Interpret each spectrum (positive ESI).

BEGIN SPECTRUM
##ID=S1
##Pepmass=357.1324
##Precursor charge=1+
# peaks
59.052[3]
124.078[4]
127.039[13] [C6H7O3+]
167.071[9] [C9H11O3+ (C3H14N2O5S lost)]
176.876[5]
184.096[33] [C9H14NO3+ (C3H11NO5S lost)]
185.081[13] [C9H13O4+ (C3H12N2O4S lost)]
188.984[4]
204.033[4]
206.011[6]
224.022[12] [C6H10NO6S+ (C6H15NO2 lost)]
264.054[100] [C9H14NO6S+ (C3H11NO2 lost)]
282.064[35] [C9H16NO7S+ (C3H9NO lost)]
322.095[19] [C12H20NO7S+ (H2O + NH3 lost)]
340.107[37] [C12H22NO8S+ (NH3 lost)]
357.131[74] [C12H25N2O8S+ (precursor)]
END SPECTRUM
Neutral formula C12H21NO8S ([M+NH4]+); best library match topiramate, SMILES CC1(C)OC2COC3(COS(N)(=O)=O)OC(C)(C)OC3C2O1. Regioisomers cannot be ruled out by MS2. Compound class: Organoheterocyclic compounds > Dioxolopyrans. Retention 0.5 min.

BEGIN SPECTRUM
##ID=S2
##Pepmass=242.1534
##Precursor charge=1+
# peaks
152.062[25] [C12H8+•]
165.069[32] [C13H9+ (C3H11NO lost)]
166.078[8]
167.086[100] [C13H11+ (C3H9NO lost)]
END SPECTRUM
Composition C16H20NO+; not identified further. Class: Benzene and substituted derivatives. Retention 0.5 min.

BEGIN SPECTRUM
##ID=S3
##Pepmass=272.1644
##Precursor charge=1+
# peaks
88.077[3] [C4H10NO+ (*CC[N+](C)(C)[O-])]
152.063[22] [C12H8+•]
165.070[22]
166.078[6]
167.086[100] [C13H11+ (*C(c1ccccc1)c1ccccc1)]
272.168[17] [C17H22NO2+ (precursor)]
END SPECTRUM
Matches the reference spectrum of Diphenhydramine-N-oxide. Formula C17H21NO2, ion [M+H]+, structure C[N+](C)([O-])CCOC(c1ccccc1)c1ccccc1. Retention 0.5 min.

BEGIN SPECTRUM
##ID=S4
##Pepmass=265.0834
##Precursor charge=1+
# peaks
152.062[17] [C12H8+•]
165.070[19] [C13H9+ (C2H5NaO3 lost)]
166.078[6]
167.086[100] [C13H11+ (C2H3NaO3 lost)]
265.083[11] [C15H14NaO3+ (precursor)]
END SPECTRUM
Composition C15H14NaO3+; not identified further. This ion alone may not settle the call. Retention 0.4 min.

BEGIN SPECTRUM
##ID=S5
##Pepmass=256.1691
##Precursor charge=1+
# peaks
152.063[21] [C12H8+•]
165.071[24]
166.079[7]
167.087[100] [C13H11+ (C4H11NO lost)]
256.171[5] [C17H22NO+ (precursor)]
END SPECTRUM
Composition C17H22NO+; not identified further. Class: Benzene and substituted derivatives. Retention 0.7 min.

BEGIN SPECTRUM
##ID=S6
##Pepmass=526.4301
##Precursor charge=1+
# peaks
89.061[9]
133.087[11]
177.115[9]
177.135[3]
327.200[43] [C14H31O8+ (C13H29N lost)]
509.387[4]
509.410[4]
509.427[2]
526.434[100] [C27H60NO8+ (precursor)]
END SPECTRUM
Composition C27H60NO8+; not identified further. Class: Organooxygen compounds. Retention 0.1 min.

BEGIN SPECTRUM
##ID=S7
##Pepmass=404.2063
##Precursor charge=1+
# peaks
69.036[4]
93.071[4]
105.071[46] [C8H9+]
121.065[32] [C8H9O+]
129.055[5] [C6H9O3+]
147.066[7] [C6H11O4+]
267.124[17] [C14H19O5+ (C8H11NO lost)]
281.102[3]
387.182[100] [C22H27O6+ (NH3 lost)]
404.207[17] [C22H30NO6+ (precursor)]
END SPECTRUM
C22H30NO6+; most likely C22H26O6 as [M+NH4]+. No structure assigned. Retention 0.6 min.
Structure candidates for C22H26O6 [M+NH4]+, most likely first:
  Cc1ccc(C2OC3COC(c4ccc(C)cc4)OC3C(C(O)CO)O2)cc1 47%
  Cc1cccc(C2OC3COC(c4cccc(C)c4)OC3C(C(O)CO)O2)c1 6%
  Cc1ccccc1C1OC2COC(c3ccccc3C)OC2C(C(O)CO)O1 5%
  Cc1ccc(C2OCC(C3OC(c4ccc(C)cc4)OC3C(O)CO)O2)cc1 4%
  none of these 38%

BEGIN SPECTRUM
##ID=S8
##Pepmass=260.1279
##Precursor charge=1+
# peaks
152.062[17] [C12H8+•]
165.070[20] [C13H9+ (C2H9NO3 lost)]
166.077[6]
167.085[100] [C13H11+ (C2H7NO3 lost)]
END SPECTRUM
Composition C15H18NO3+; not identified further. Class: Benzene and substituted derivatives. Retention 0.4 min.

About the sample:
Sample origin: Homo sapiens
Study design: Fasted plasma from bipolar disorder patients and healthy controls was profiled by lipidomics after a 7-day diet journaling period. The aim is to find differences in lipid concentrations between bipolar and control subjects while correcting for diet, age, gender and medication.
Clinical group: bipolar disorder (type I)
Method: positive mode QTOF
Material: fasted plasma
Project: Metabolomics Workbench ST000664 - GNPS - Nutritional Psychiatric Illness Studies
